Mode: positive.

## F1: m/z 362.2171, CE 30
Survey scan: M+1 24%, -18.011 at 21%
59.060 21
71.049 22 C4H7O+
74.096 36
88.112 41
95.085 24 C7H11+
97.065 78 C6H9O+
99.044 100 C5H7O2+
101.059 42 C5H9O2+
104.992 21
111.080 35 C7H11O+
113.059 54 C6H9O2+
115.075 38 C6H11O2+
123.080 34 C8H11O+
157.085 26 C8H13O3+
-> Composition C17H32NO7+; not identified further. It comes off at 261 s.

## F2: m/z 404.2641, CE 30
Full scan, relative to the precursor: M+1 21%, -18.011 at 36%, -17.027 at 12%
64.042 34
88.112 100 C5H14N+
97.064 46 C6H9O+
99.044 38 C5H7O2+
-> Composition C20H38NO7+; not identified further. It comes off at 252 s.

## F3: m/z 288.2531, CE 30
88.076 60 C4H10NO+
106.086 100 C4H12NO2+
111.043 16 C6H7O2+
123.922 18
227.200 27 C14H27O2+
288.255 22 precursor
-> [M+H]+ of C16H33NO3: Lauryl diethanolamide, CCCCCCCCCCCC(=O)N(CCO)CCO, or an isomer much like it. Class: Fatty Acyls. It comes off at 254 s.
Ranked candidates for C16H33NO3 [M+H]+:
Lauryl diethanolamide, CCCCCCCCCCCC(=O)N(CCO)CCO, p=0.16
other, p=0.84

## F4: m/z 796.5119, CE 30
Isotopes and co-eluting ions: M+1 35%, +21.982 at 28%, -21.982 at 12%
86.096 3
182.199 2
184.073 100 C5H15NO4P+
185.076 3
298.059 2
780.613 2
796.517 3 precursor
-> Composition C43H75NO10P+; not identified further. It comes off at 250 s.
Ranked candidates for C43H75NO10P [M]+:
CCCc1cc(C)c(CCCCCCCCC(=O)OCC(COP(=O)(O)OCC[N+](C)(C)C)OC(=O)CCCCCCCCc2oc(CCC)c(C)c2C)o1 (in silico), p=0.06
CCCc1cc(C)c(CCCCCCCCC(=O)OC(COC(=O)CCCCCCCCc2oc(CCC)c(C)c2C)COP(=O)(O)OCC[N+](C)(C)C)o1 (in silico), p=0.05
other, p=0.89

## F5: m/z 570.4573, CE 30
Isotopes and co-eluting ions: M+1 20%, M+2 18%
88.112 33
89.059 85 C4H9O2+
119.065 16
133.085 100 C6H13O3+
177.112 40 C8H17O4+
371.227 36 C16H35O9+
-> Composition C29H64NO9+; not identified further. Class: Organooxygen compounds. It comes off at 251 s.

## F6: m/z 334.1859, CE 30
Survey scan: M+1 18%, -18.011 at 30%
95.085 56 C7H11+
97.065 70 C6H9O+
99.044 36 C5H7O2+
101.059 69 C5H9O2+
109.101 34 C8H13+
111.080 37 C7H11O+
113.060 100 C6H9O2+
115.075 44 C6H11O2+
-> Composition C15H28NO7+; not identified further. It comes off at 254 s.

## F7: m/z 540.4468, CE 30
88.112 52
89.060 100
123.117 36 C9H15+
133.086 95
177.113 39
273.855 23
-> Composition C28H62NO8+; not identified further. It comes off at 261 s.

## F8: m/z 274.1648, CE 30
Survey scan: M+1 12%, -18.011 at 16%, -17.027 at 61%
77.957 36
111.081 52 C7H11O+
122.903 40
148.033 37
193.121 68 C12H17O2+
211.134 68
221.117 50 C13H17O3+
239.127 100 C13H19O4+
-> Ion C13H24NO5+, likely [M+NH4]+ of C13H20O5; structure open. It comes off at 260 s.

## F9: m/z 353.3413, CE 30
83.085 52 C6H11+
95.085 52 C7H11+
97.101 100 C7H13+
109.101 96 C8H13+
111.117 57 C8H15+
123.117 69 C9H15+
182.805 45
219.206 43
-> Composition C23H45O2+; not identified further. It comes off at 259 s.

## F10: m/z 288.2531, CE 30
69.917 14
88.076 45 C4H10NO+
106.086 100 C4H12NO2+
177.917 16
227.200 24 C14H27O2+
-> [M+H]+ of C16H33NO3: Lauryl diethanolamide, CCCCCCCCCCCC(=O)N(CCO)CCO, or an isomer much like it. It comes off at 262 s.
Ranked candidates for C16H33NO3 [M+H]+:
Lauryl diethanolamide, CCCCCCCCCCCC(=O)N(CCO)CCO, p=0.16
other, p=0.84

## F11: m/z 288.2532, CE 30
80.984 15
88.076 45 C4H10NO+
106.086 100 C4H12NO2+
227.201 22 C14H27O2+
288.254 18 precursor
-> [M+H]+ of C16H33NO3: Lauryl diethanolamide, CCCCCCCCCCCC(=O)N(CCO)CCO, or an isomer much like it. Class: Fatty Acyls. It comes off at 248 s.
Ranked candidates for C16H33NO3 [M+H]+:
Lauryl diethanolamide, CCCCCCCCCCCC(=O)N(CCO)CCO, p=0.16
other, p=0.84

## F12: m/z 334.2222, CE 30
97.065 100 C6H9O+
99.044 45 C5H7O2+
101.059 52 C5H9O2+
102.894 29
111.079 28 C7H11O+
113.059 64 C6H9O2+
115.075 28 C6H11O2+
123.080 36 C8H11O+
131.070 43 C6H11O3+
134.166 29
238.835 25
-> Composition C16H32NO6+; not identified further. It comes off at 250 s.

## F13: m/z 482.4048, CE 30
85.101 20 C6H13+
89.060 88
102.128 24
123.118 28
133.086 100
177.113 25
283.175 41 C12H27O7+
297.760 20
341.305 29
378.776 22
-> Composition C25H56NO7+; not identified further. Class: Organooxygen compounds. It comes off at 259 s.

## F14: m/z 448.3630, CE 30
88.112 100 C5H14N+
97.064 22 C6H9O+
109.100 20 C8H13+
123.081 18 C8H11O+
339.290 28 C21H39O3+
-> Composition C24H50NO6+; not identified further. It comes off at 251 s.

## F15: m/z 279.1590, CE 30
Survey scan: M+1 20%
57.070 3
94.879 2
149.023 100 C8H5O3+
-> Composition C16H23O4+; not identified further. It comes off at 260 s.
Ranked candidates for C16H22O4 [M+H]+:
Dibutyl phthalate, CCCCOC(=O)c1ccccc1C(=O)OCCCC, p=0.26
Diisobutyl phthalate, CC(C)COC(=O)c1ccccc1C(=O)OCC(C)C, p=0.12
Octyl hydrogen phthalate, CCCCCCCCOC(=O)c1ccccc1C(=O)O, p=0.09
MEHP, CCCCC(CC)COC(=O)c1ccccc1C(=O)O, p=0.04
other, p=0.49

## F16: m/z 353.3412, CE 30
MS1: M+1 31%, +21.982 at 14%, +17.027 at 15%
69.070 35 C5H9+
95.086 36 C7H11+
97.101 46 C7H13+
109.101 100 C8H13+
111.117 44 C8H15+
121.101 26 C9H13+
123.117 46 C9H15+
151.148 35 C11H19+
191.181 30
206.824 33
-> Composition C23H45O2+; not identified further. It comes off at 252 s.

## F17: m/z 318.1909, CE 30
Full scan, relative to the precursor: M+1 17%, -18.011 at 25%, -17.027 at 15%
95.085 24 C7H11+
97.065 68 C6H9O+
99.044 100 C5H7O2+
101.060 34 C5H9O2+
113.059 22 C6H9O2+
115.075 42 C6H11O2+
137.097 31
157.086 32 C8H13O3+
-> Ion C15H28NO6+, likely [M+NH4]+ of C15H24O6; structure open. It comes off at 258 s.

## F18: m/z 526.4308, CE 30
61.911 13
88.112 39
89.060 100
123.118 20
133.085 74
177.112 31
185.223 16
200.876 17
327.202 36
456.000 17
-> Composition C27H60NO8+; not identified further. It comes off at 254 s.

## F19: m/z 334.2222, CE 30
61.927 32
61.982 34
97.065 100 C6H9O+
99.043 35
101.060 58 C5H9O2+
113.060 56 C6H9O2+
131.070 40 C6H11O3+
169.086 38 C9H13O3+
319.947 38
-> Composition C16H32NO6+; not identified further. It comes off at 255 s.

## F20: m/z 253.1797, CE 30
69.990 84
95.085 86 C7H11+
113.060 100 C6H9O2+
149.096 86 C10H13O+
-> Composition C15H25O3+; not identified further. It comes off at 253 s.

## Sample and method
Organism or sample type: Caenorhabditis elegans
Mass spectrometer: Thermo Orbitrap ID-X Tribrid
Run details: medium: NGM plates with OP50, 51 mM NaCl; time: day 1 adult; genotype: osm-8(dr170) mutant; material: whole worms (day 1 adults); method: positive mode lipidomics, C18; sample source: C.Elegans tissue
Project: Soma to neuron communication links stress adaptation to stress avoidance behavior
